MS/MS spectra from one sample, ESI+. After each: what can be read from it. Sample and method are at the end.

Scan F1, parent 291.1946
291.1949;100 <C18H27O3+ precursor>,273.1843;70 <C18H25O2+ (loss of H2O)>,245.1528;33,147.1167;72 <C11H15+ (loss of C7H12O3)>,145.1010;26 <C11H13+ (loss of C7H14O3)>,139.0751;36 <C8H11O2+ (loss of C10H16O)>,135.0803;26 <C9H11O+ (loss of C9H16O2)>,133.1010;31 <C10H13+ (loss of C8H14O3)>,131.0855;25 <C10H11+ (loss of C8H16O3)>,123.0440;25 <C7H7O2+ (loss of C11H20O)>,121.1010;35 <C9H13+ (loss of C9H14O3)>,119.0854;42 <C9H11+ (loss of C9H16O3)>,109.1011;51 <C8H13+ (loss of C10H14O3)>,107.0854;37 <C8H11+ (loss of C10H16O3)>,105.0698;46 <C8H9+ (loss of C10H18O3)>,97.0647;29 <C6H9O+ (loss of C12H18O2)>,95.0855;42 <C7H11+ (loss of C11H16O3)>,93.0698;53 <C7H9+ (loss of C11H18O3)>,91.0541;33 <C7H7+>,81.0700;37 <C6H9+>,79.0544;29 <C6H7+>,67.0545;59 <C5H7+>.
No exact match. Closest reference: FA 18:4;O ([M+H-H2O]+ 275.2006), shifted by +15.9949 (+O). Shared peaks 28, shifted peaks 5. Ion formula C18H27O3+. Treat the relationship as a lead only. It comes off at 3.8 min.

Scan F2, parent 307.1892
307.1889;100 <C18H27O4+ precursor>,289.1793;74 <C18H25O3+ (loss of H2O)>,271.1690;30 <C18H23O2+ (loss of 2 H2O)>,247.1691;58 <C16H23O2+ (loss of C2H4O2)>,243.1744;62 <C17H23O+ (loss of CH2O2 + H2O)>,229.1587;69 <C16H21O+ (loss of C2H6O3)>,201.1636;50 <C15H21+ (loss of C3H6O4)>,177.1273;54 <C12H17O+ (loss of C6H10O3)>,163.1117;36 <C11H15O+ (loss of C7H12O3)>,151.0753;32 <C9H11O2+ (loss of C9H16O2)>,145.1011;36 <C11H13+ (loss of C7H14O4)>,123.0804;34 <C8H11O+ (loss of C10H16O3)>,119.0855;32 <C9H11+ (loss of C9H16O4)>,107.0854;33 <C8H11+>,107.0491;31 <C7H7O+>,105.0699;45 <C8H9+>,99.0804;45 <C6H11O+>,97.0648;36 <C6H9O+>,95.0855;42 <C7H11+>,93.0699;38 <C7H9+>,81.0701;32 <C6H9+>,71.0858;48 <C5H11+>.
The ion is C18H27O4+. Estimated probability 1.00. It comes off at 3.9 min.

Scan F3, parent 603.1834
603.1835;79 <C31H32NaO11+ precursor>,409.1223;34,408.1180;100,394.0970;6,393.0947;26,391.1128;5,390.1080;10,387.1451;8 <C21H23O7+>,379.1138;7 <C20H20NaO6+>,378.1076;9,377.1004;5,375.0847;7,218.0547;8,201.0524;15 <C10H10NaO3+>,191.0703;11 <C11H11O3+>,189.0522;12 <C9H10NaO3+>,187.0368;9 <C9H8NaO3+>,181.0495;11 <C9H9O4+>,177.0533;8 <C8H10NaO3+>,151.0388;7 <C8H7O3+>,137.0597;10,121.0649;5.
Ion C31H32NaO11+, likely [M+Na]+ of C31H32O11; structure open. Likely class: 2-arylbenzofuran flavonoids. Estimated probability 0.96. It comes off at 3.7 min.
Structure candidates for C31H32O11 [M+Na]+, most likely first: COc1cc(C(=O)C(CO)Oc2c(OC)cc(C3Oc4c(OC)cc(C=CC=O)cc4C3CO)cc2OC)ccc1O (in silico): 0.16; not listed: 0.84

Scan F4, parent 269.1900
269.1898;100 <C19H25O+ precursor>,251.1806;8 <C19H23+ (loss of H2O)>,213.1276;9 <C15H17O+ (loss of C4H8)>,211.1481;15 <C16H19+ (loss of C3H6O)>,197.1323;13 <C15H17+ (loss of C4H8O)>,195.1173;8 <C15H15+ (loss of C4H10O)>,175.1115;9 <C12H15O+ (loss of C7H10)>,169.1015;8 <C13H13+ (loss of C6H12O)>,159.1169;8 <C12H15+ (loss of C7H10O)>,155.0853;12 <C12H11+ (loss of C7H14O)>,149.1322;8 <C11H17+ (loss of C8H8O)>,147.1165;11 <C11H15+ (loss of C8H10O)>,133.1013;9 <C10H13+ (loss of C9H12O)>,121.1012;9 <C9H13+ (loss of C10H12O)>,109.1011;12 <C8H13+ (loss of C11H12O)>,107.0855;11 <C8H11+ (loss of C11H14O)>,95.0854;21 <C7H11+ (loss of C12H14O)>,93.0699;11 <C7H9+ (loss of C12H16O)>,81.0701;19 <C6H9+ (loss of C13H16O)>,69.0702;8 <C5H9+>,67.0546;8 <C5H7+>,59.0496;16 <C3H7O+>.
The ion is C19H25O+. Estimated probability 1.00. It comes off at 4.0 min.

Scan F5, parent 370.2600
335.2205;19 <C20H31O4+ (loss of H2O + NH3)>,318.2140;24,317.2106;100 <C20H29O3+ (loss of 2 H2O + NH3)>,299.1996;24 <C20H27O2+ (loss of H9NO3)>,289.2150;24 <C19H29O2+ (loss of CH7NO3)>,272.2084;14,271.2051;68 <C19H27O+ (loss of CH9NO4)>,261.1482;10,253.1947;41 <C19H25+ (loss of CH11NO5)>,247.1689;18,243.2103;10 <C18H27+ (loss of C2H9NO5)>,211.1480;38,209.1168;18 <C12H17O3+ (loss of C8H19NO2)>,201.1636;32 <C15H21+ (loss of C5H15NO5)>,197.1323;14 <C15H17+ (loss of C5H19NO5)>,155.0854;11 <C12H11+>,133.1010;15 <C10H13+>,123.1167;40 <C9H15+>,121.1011;11 <C9H13+>,121.0283;23 <C7H5O2+>,107.0855;12 <C8H11+>,93.0699;12 <C7H9+>.
Ion C20H36NO5+, likely [M+NH4]+ of C20H32O5; structure open. Estimated probability 0.97. It comes off at 3.9 min.

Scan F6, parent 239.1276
204.0907;9,195.0850;2,164.0788;11,163.0753;99 <C10H11O2+ (loss of C3H8O2)>,123.0440;3,117.0910;6 <C6H13O2+ (loss of C7H6O2)>,106.0368;8,105.0335;100 <C7H5O+ (loss of C6H14O3)>,60.0529;3,59.0496;93 <C3H7O+ (loss of C10H12O3)>,57.0340;5 <C3H5O+ (loss of C10H14O3)>.
Ion C13H19O4+, likely [M+H]+ of C13H18O4; structure open. Likely class: Benzene and substituted derivatives. Estimated probability 0.97. It comes off at 3.8 min.
Structure candidates for C13H18O4 [M+H]+, most likely first: 1-(1-hydroxypropan-2-yloxy)propan-2-yl benzoate, CC(CO)OCC(C)OC(=O)c1ccccc1: 0.05; 3-(3-hydroxypropoxy)propyl benzoate, O=C(OCCCOCCCO)c1ccccc1: 0.04; 1-(2-hydroxypropoxy)propan-2-yl benzoate, CC(O)COCC(C)OC(=O)c1ccccc1: 0.03; not listed: 0.88

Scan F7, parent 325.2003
307.1891;50 <C18H27O4+ (loss of H2O)>,289.1794;43 <C18H25O3+ (loss of 2 H2O)>,273.1846;25,209.1168;29 <C12H17O3+ (loss of C6H12O2)>,177.1272;26 <C12H17O+ (loss of C6H12O4)>,169.0860;71 <C9H13O3+ (loss of C9H16O2)>,163.1117;46 <C11H15O+ (loss of C7H14O4)>,151.0754;100 <C9H11O2+ (loss of C9H18O3)>,147.1168;32 <C11H15+ (loss of C7H14O5)>,145.1011;27 <C11H13+ (loss of C7H16O5)>,123.0804;74 <C8H11O+>,119.0855;28 <C9H11+>,111.0440;24 <C6H7O2+>,107.0855;26 <C8H11+>,107.0491;49 <C7H7O+>,105.0699;70 <C8H9+>,99.0803;47 <C6H11O+>,97.0647;30 <C6H9O+>,95.0855;46 <C7H11+>,93.0699;31 <C7H9+>,81.0700;35 <C6H9+>,71.0858;54 <C5H11+>.
The ion is C18H29O5+. Estimated probability 1.00. It comes off at 3.9 min.

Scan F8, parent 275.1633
275.1626;100 <C17H23O3+ precursor>,257.1893;5,242.1746;5,229.1587;16 <C16H21O+ (loss of CH2O2)>,224.1647;8,215.1796;9,192.1380;10,171.1167;5 <C13H15+ (loss of C4H8O3)>,159.1169;6 <C12H15+ (loss of C5H8O3)>,147.1168;7 <C11H15+ (loss of C6H8O3)>,147.0803;10 <C10H11O+ (loss of C7H12O2)>,145.1010;6 <C11H13+ (loss of C6H10O3)>,133.1010;6 <C10H13+ (loss of C7H10O3)>,121.1012;7 <C9H13+ (loss of C8H10O3)>,119.0854;6 <C9H11+ (loss of C8H12O3)>,109.1012;5 <C8H13+ (loss of C9H10O3)>,107.0491;7 <C7H7O+ (loss of C10H16O2)>,105.0699;5 <C8H9+ (loss of C9H14O3)>,97.0648;6 <C6H9O+ (loss of C11H14O2)>,95.0855;11 <C7H11+ (loss of C10H12O3)>,93.0699;5 <C7H9+ (loss of C10H14O3)>,81.0699;7 <C6H9+ (loss of C11H14O3)>.
The ion is C17H23O3+. Estimated probability 1.00. It comes off at 3.9 min.

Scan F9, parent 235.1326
235.1327;67 <C14H19O3+ precursor>,217.1224;64 <C14H17O2+ (loss of H2O)>,207.1378;72 <C13H19O2+ (loss of CO)>,199.1116;57 <C14H15O+ (loss of 2 H2O)>,189.1272;54 <C13H17O+ (loss of CH2O2)>,171.1167;100 <C13H15+ (loss of CH2O2 + H2O)>,157.1013;29 <C12H13+ (loss of C2H6O3)>,135.1167;31 <C10H15+ (loss of C4H4O3)>,135.0805;31 <C9H11O+ (loss of C5H8O2)>,133.0647;94 <C9H9O+ (loss of C5H10O2)>,131.0855;30 <C10H11+ (loss of C4H8O3)>,129.0699;29 <C10H9+ (loss of C4H10O3)>,123.0803;49 <C8H11O+ (loss of C6H8O2)>,121.0647;38,119.0855;38 <C9H11+ (loss of C5H8O3)>,107.0490;30 <C7H7O+ (loss of C7H12O2)>,105.0698;75 <C8H9+ (loss of C6H10O3)>,97.0648;63 <C6H9O+ (loss of C8H10O2)>,95.0855;29 <C7H11+ (loss of C7H8O3)>,93.0699;36 <C7H9+ (loss of C7H10O3)>,91.0542;30 <C7H7+ (loss of C7H12O3)>,83.0492;53 <C5H7O+ (loss of C9H12O2)>.
The ion is C14H19O3+. Estimated probability 1.00. It comes off at 3.9 min.

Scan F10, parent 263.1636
263.1638;100 <C16H23O3+ precursor>,246.1565;3,245.1535;17 <C16H21O2+ (loss of H2O)>,218.1622;8,217.1589;43 <C15H21O+ (loss of CH2O2)>,213.1274;6 <C15H17O+ (loss of CH6O2)>,203.1433;3 <C14H19O+ (loss of C2H4O2)>,200.1514;4,199.1481;23 <C15H19+ (loss of CH2O2 + H2O)>,191.1065;5 <C12H15O2+ (loss of C4H8O)>,185.1323;4 <C14H17+ (loss of C2H6O3)>,171.0807;4,165.0909;4 <C10H13O2+ (loss of C6H10O)>,161.0962;3 <C11H13O+ (loss of C5H10O2)>,157.1013;4 <C12H13+ (loss of C4H10O3)>,143.0856;5 <C11H11+ (loss of C5H12O3)>,133.1013;3 <C10H13+ (loss of C6H10O3)>,123.0804;3 <C8H11O+ (loss of C8H12O2)>,109.0649;4 <C7H9O+ (loss of C9H14O2)>,105.0698;3 <C8H9+ (loss of C8H14O3)>,95.0855;4 <C7H11+ (loss of C9H12O3)>,81.0701;10 <C6H9+ (loss of C10H14O3)>.
Ion C16H23O3+, likely [M+H]+ of C16H22O3; structure open. Estimated probability 0.89. It comes off at 3.8 min.

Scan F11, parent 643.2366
418.1576;10,417.1540;38 <C22H25O8+>,387.1436;11 <C21H23O7+>,263.0911;7 <C14H15O5+>,235.0966;9 <C13H15O4+>,233.0806;14 <C13H13O4+>,225.0753;8 <C11H13O5+>,219.1015;4 <C13H15O3+>,207.0649;5 <C11H11O4+>,205.0856;7 <C12H13O3+>,192.0738;6,191.0701;52 <C11H11O3+>,182.0528;8,181.0494;70 <C9H9O4+>,173.0596;21 <C11H9O2+>,168.0736;10,167.0703;100 <C9H11O3+>,163.0755;5 <C10H11O2+>,161.0599;5 <C10H9O2+>,145.0650;5 <C10H9O+>,137.0596;5,131.0490;6 <C9H7O+>.
Ion C33H39O13+, likely [M+H]+ of C33H38O13; structure open. Likely class: Furanoid lignans. Estimated probability 0.89. It comes off at 3.7 min.

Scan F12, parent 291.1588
291.1583;32 <C17H23O4+ precursor>,273.1841;6,273.1482;10 <C17H21O3+ (loss of H2O)>,246.1568;14,245.1534;73 <C16H21O2+ (loss of CH2O2)>,227.1432;23 <C16H19O+ (loss of CH2O2 + H2O)>,217.1587;9 <C15H21O+ (loss of C2H2O3)>,199.1479;7 <C15H19+ (loss of C2H4O4)>,185.1325;7 <C14H17+ (loss of C3H6O4)>,175.1118;6 <C12H15O+ (loss of C5H8O3)>,159.1168;8 <C12H15+ (loss of C5H8O4)>,147.1166;8 <C11H15+ (loss of C6H8O4)>,139.0753;13 <C8H11O2+ (loss of C9H12O2)>,133.1011;6 <C10H13+ (loss of C7H10O4)>,124.0473;7,123.0440;100 <C7H7O2+ (loss of C10H16O2)>,107.0855;14 <C8H11+ (loss of C9H12O4)>,105.0699;6 <C8H9+ (loss of C9H14O4)>,97.0648;13 <C6H9O+ (loss of C11H14O3)>,93.0699;6 <C7H9+ (loss of C10H14O4)>,81.0700;5 <C6H9+>,67.0545;7 <C5H7+>.
Ion C17H23O4+, likely [M+H]+ of C17H22O4; structure open. Estimated probability 0.97. It comes off at 3.7 min.
Structure candidates for C17H22O4 [M+H]+, most likely first: CC1(C(=O)O)CCCC2(C)C3CCC(=O)C=C3C(=O)CC12: 0.11; not listed: 0.89

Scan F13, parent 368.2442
337.1064;79,334.2090;18,333.2054;79 <C20H29O4+ (loss of H2O + NH3)>,315.1949;50 <C20H27O3+ (loss of 2 H2O + NH3)>,288.2032;23,287.1997;88 <C19H27O2+ (loss of CH7NO3)>,270.1928;24,269.1895;100 <C19H25O+ (loss of CH9NO4)>,259.2053;24 <C18H27O+ (loss of C2H7NO4)>,257.1895;31 <C18H25O+ (loss of C2H9NO4)>,251.1794;20 <C19H23+ (loss of CH11NO5)>,241.1948;26 <C18H25+ (loss of C2H9NO5)>,201.1273;25 <C14H17O+ (loss of C6H17NO4)>,199.1479;51 <C15H19+ (loss of C5H15NO5)>,197.1324;20 <C15H17+ (loss of C5H17NO5)>,173.1324;39 <C13H17+ (loss of C7H17NO5)>,171.1168;20 <C13H15+ (loss of C7H19NO5)>,159.1168;20 <C12H15+>,137.0959;19 <C9H13O+>,133.1011;26 <C10H13+>,109.1012;25 <C8H13+>,107.0855;22 <C8H11+>.
Ion C20H34NO5+, likely [M+NH4]+ of C20H30O5; structure open. Estimated probability 0.96. It comes off at 4.0 min.

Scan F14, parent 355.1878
355.1878;53 <C20H28NaO4+ precursor>,338.1801;26,337.1768;100 <C20H26NaO3+ (loss of H2O)>,321.2058;3,315.1948;3,297.1838;7,269.1892;2,257.1889;2,225.0912;4,147.1167;3,133.1011;2,123.0805;2,121.1011;2,109.1009;2,107.0853;2,105.0701;2,95.0856;3,93.0699;3,81.0701;3.
Ion C20H28NaO4+, likely [M+Na]+ of C20H28O4; structure open. Estimated probability 0.95. It comes off at 4.0 min.

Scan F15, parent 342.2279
308.1930;12,307.1896;48 <C18H27O4+ (loss of H2O + NH3)>,289.1791;30 <C18H25O3+ (loss of 2 H2O + NH3)>,271.1687;16 <C18H23O2+ (loss of H9NO3)>,243.1741;11 <C17H23O+ (loss of CH9NO4)>,210.1205;14,209.1171;100 <C12H17O3+ (loss of C6H15NO2)>,191.1064;28,177.1273;41 <C12H17O+ (loss of C6H15NO4)>,169.0859;87 <C9H13O3+ (loss of C9H19NO2)>,163.1117;18 <C11H15O+ (loss of C7H17NO4)>,151.0753;73 <C9H11O2+ (loss of C9H21NO3)>,145.1011;15 <C11H13+ (loss of C7H19NO5)>,133.0647;15 <C9H9O+>,123.0803;38 <C8H11O+>,119.0855;15 <C9H11+>,107.0491;20 <C7H7O+>,105.0698;40 <C8H9+>,99.0804;41 <C6H11O+>,97.0647;11 <C6H9O+>,95.0855;17 <C7H11+>,71.0858;39 <C5H11+>.
Ion C18H32NO5+, likely [M+NH4]+ of C18H28O5; structure open. Estimated probability 0.98. It comes off at 3.9 min.

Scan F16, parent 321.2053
321.2050;100 <C19H29O4+ precursor>,303.1940;23 <C19H27O3+ (loss of H2O)>,275.1999;39 <C18H27O2+ (loss of CH2O2)>,274.2242;18,257.1902;26 <C18H25O+ (loss of CH2O2 + H2O)>,173.1324;70 <C13H17+ (loss of C6H12O4)>,171.1168;16 <C13H15+ (loss of C6H14O4)>,167.1067;25,159.1169;24 <C12H15+ (loss of C7H14O4)>,147.1168;17 <C11H15+ (loss of C8H14O4)>,145.1012;17 <C11H13+ (loss of C8H16O4)>,133.1010;17 <C10H13+ (loss of C9H16O4)>,121.1010;36 <C9H13+>,119.0855;19 <C9H11+>,111.0803;18 <C7H11O+>,109.1010;31 <C8H13+>,107.0855;27 <C8H11+>,105.0700;18 <C8H9+>,99.0806;17,95.0855;34 <C7H11+>,93.0699;36 <C7H9+>,81.0700;33 <C6H9+>.
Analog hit: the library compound | CC1CCC2(CO)C(C(=O)O)=CCCC2C1(C)CCC(CO)CCO | [M+H-2H2O]+ | delta +1.9793 | +O -CH2. 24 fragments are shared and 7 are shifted. Ion formula C19H29O4+. The scaffold is a hypothesis. It comes off at 4.0 min.

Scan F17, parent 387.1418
387.1421;66 <C21H23O7+ precursor>,370.1371;22,369.1327;90 <C21H21O6+ (loss of H2O)>,351.1227;35 <C21H19O5+ (loss of 2 H2O)>,342.1057;27,341.1022;99 <C19H17O6+ (loss of C2H6O)>,337.1070;26 <C20H17O5+ (loss of CH6O2)>,314.1100;20,313.1424;27 <C19H21O4+ (loss of C2H2O3)>,313.1060;100 <C18H17O5+ (loss of C3H6O2)>,232.0680;20,217.1588;23,191.0700;21 <C11H11O3+ (loss of C10H12O4)>,182.0527;25,181.0494;87 <C9H9O4+>,167.0703;55 <C9H11O3+>,161.0961;57 <C11H13O+>,151.0391;20 <C8H7O3+>,137.0597;79,109.1012;20 <C8H13+>,95.0856;21 <C7H11+>,81.0700;20 <C6H9+>.
Ion C21H23O7+, likely [M+H]+ of C21H22O7; structure open. Estimated probability 0.95. It comes off at 3.9 min.

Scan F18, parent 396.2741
355.1877;57,354.1750;30,349.1996;24,337.1771;28,309.1303;32,227.1277;67 <C12H19O4+ (loss of C10H19NO)>,189.1120;78 <C9H17O4+>,171.1021;22 <C9H15O3+>,153.0912;22 <C9H13O2+>,151.0755;22 <C9H11O2+>,135.0806;24 <C9H11O+>,125.0961;100 <C8H13O+>,121.0649;48,109.1011;39 <C8H13+>,107.0855;49 <C8H11+>,97.1012;70 <C7H13+>,95.0855;32 <C7H11+>,93.0699;29 <C7H9+>,83.0857;31 <C6H11+>,81.0701;27 <C6H9+>,67.0547;33 <C5H7+>,55.0548;31 <C4H7+>.
Ion C22H38NO5+, likely [M+NH4]+ of C22H34O5; structure open. Estimated probability 0.96. It comes off at 4.0 min.

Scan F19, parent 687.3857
356.1914;19,355.1880;100,338.1803;12,337.1770;63 <C20H26NaO3+>.
The ion is C40H56NaO8+. Estimated probability 0.96. It comes off at 3.9 min.

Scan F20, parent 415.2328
415.2329;32 <C21H35O8+ precursor>,397.2228;7 <C21H33O7+ (loss of H2O)>,373.1984;13,227.1277;37 <C12H19O4+ (loss of C9H16O4)>,189.1120;64 <C9H17O4+>,181.1222;6 <C11H17O2+>,171.1018;10 <C9H15O3+>,167.0702;7 <C9H11O3+>,153.0908;9 <C9H13O2+>,135.0803;10 <C9H11O+>,126.0994;10,125.0960;100 <C8H13O+>,109.1013;6 <C8H13+>,107.0855;27 <C8H11+>,97.1011;83 <C7H13+>,93.0698;9 <C7H9+>,83.0856;26 <C6H11+>,81.0700;11 <C6H9+>,79.0544;9 <C6H7+>,69.0702;7 <C5H9+>,67.0546;13 <C5H7+>,55.0547;22 <C4H7+>.
The ion is C21H35O8+. Estimated probability 0.94. It comes off at 3.9 min.

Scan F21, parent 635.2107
635.2085;63 <C32H36NaO12+ precursor>,440.1436;11 <C22H25NaO8+•>,411.1386;29,410.1333;100,401.1218;12,395.1117;13,217.0474;9 <C10H10NaO4+>,203.1793;9 <C15H23+>,177.0524;7 <C8H10NaO3+>,167.0705;8 <C9H11O3+>,149.1326;11 <C11H17+>,137.0597;10,127.1119;7 <C8H15O+>,121.1011;10 <C9H13+>,121.0647;7,115.0390;8 <C5H7O3+>,109.1013;16 <C8H13+>,107.0854;9 <C8H11+>,105.0697;7 <C8H9+>,95.0855;8 <C7H11+>,93.0699;10 <C7H9+>,81.0700;11 <C6H9+>.
Ion C32H36NaO12+, likely [M+Na]+ of C32H36O12; structure open. Likely class: Furanoid lignans. Estimated probability 0.95. It comes off at 3.7 min.

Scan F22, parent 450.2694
416.2361;7,415.2325;28 <C21H35O8+ (loss of H2O + NH3)>,397.2221;12 <C21H33O7+ (loss of 2 H2O + NH3)>,246.1414;13,245.1381;100 <C12H21O5+>,228.1311;10,227.1278;74 <C12H19O4+>,190.1154;5,189.1120;56 <C9H17O4+>,171.1016;14 <C9H15O3+>,153.0909;5 <C9H13O2+>,143.1065;4,135.0804;5 <C9H11O+>,126.0994;4,125.0960;54 <C8H13O+>,109.1012;5 <C8H13+>,107.0855;8 <C8H11+>,97.1011;30 <C7H13+>,83.0856;8 <C6H11+>,81.0700;3,67.0546;6 <C5H7+>,55.0547;5 <C4H7+>.
Tentative composition C21H40NO9+. It comes off at 3.9 min.

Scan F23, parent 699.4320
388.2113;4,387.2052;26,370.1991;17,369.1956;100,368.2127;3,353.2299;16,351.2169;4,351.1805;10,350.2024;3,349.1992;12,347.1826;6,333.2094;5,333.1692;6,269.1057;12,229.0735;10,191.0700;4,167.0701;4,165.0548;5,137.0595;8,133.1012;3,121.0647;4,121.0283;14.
No confident match or formula. It comes off at 3.8 min.

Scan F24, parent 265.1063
265.1069;15 <C14H17O5+ precursor>,247.0959;11 <C14H15O4+ (loss of H2O)>,219.1014;11 <C13H15O3+ (loss of CH2O2)>,218.0901;9,217.0861;44 <C13H13O3+ (loss of CH4O2)>,206.0899;11,205.0859;82 <C12H13O3+ (loss of C2H4O2)>,203.0700;13 <C12H11O3+ (loss of C2H6O2)>,191.0679;7,190.0622;27 <C11H10O3+•>,187.0756;14 <C12H11O2+ (loss of C2H6O3)>,182.0956;8,177.0910;30 <C11H13O2+ (loss of C3H4O3)>,174.0629;12,173.0597;100 <C11H9O2+ (loss of C3H8O3)>,167.0703;18 <C9H11O3+ (loss of C5H6O2)>,159.0807;7 <C11H11O+ (loss of C3H6O4)>,145.0647;43 <C10H9O+ (loss of C4H8O4)>,117.0698;17 <C9H9+ (loss of C5H8O5)>,95.0854;8 <C7H11+ (loss of C7H6O5)>,87.0442;7 <C4H7O2+ (loss of C10H10O3)>,81.0701;7 <C6H9+ (loss of C8H8O5)>.
The ion is C14H17O5+. Estimated probability 1.00. It comes off at 3.7 min.

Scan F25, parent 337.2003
337.1990;84 <C19H29O5+ precursor>,319.2261;63,301.2151;61,291.1951;38 <C18H27O3+ (loss of CH2O2)>,273.2205;72,273.1845;100 <C18H25O2+ (loss of CH2O2 + H2O)>,255.2105;43,245.1901;63 <C17H25O+ (loss of C2H4O4)>,227.1796;56 <C17H23+ (loss of C2H6O5)>,173.1325;38 <C13H17+ (loss of C6H12O5)>,163.1117;38 <C11H15O+ (loss of C8H14O4)>,147.1167;38 <C11H15+ (loss of C8H14O5)>,133.1011;40 <C10H13+>,127.0753;64 <C7H11O2+>,121.1011;40 <C9H13+>,109.1011;44 <C8H13+>,107.0855;53 <C8H11+>,99.0805;45 <C6H11O+>,95.0855;48 <C7H11+>,93.0699;46 <C7H9+>,85.0649;38 <C5H9O+>,81.0700;51 <C6H9+>.
The ion is C19H29O5+. Another ion of the same compound would help confirm this. Estimated probability 0.95. It comes off at 3.9 min.

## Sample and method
Sample origin: Mus musculus
Mass spectrometer: Q Exactive
Preparation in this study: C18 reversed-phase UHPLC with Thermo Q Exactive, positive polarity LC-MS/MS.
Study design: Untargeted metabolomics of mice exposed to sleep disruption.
Treatment: sleep disruption (group not specified)
Strain: C57BL/6N
Method: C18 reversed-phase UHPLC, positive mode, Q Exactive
Study: ONR MouseStudy
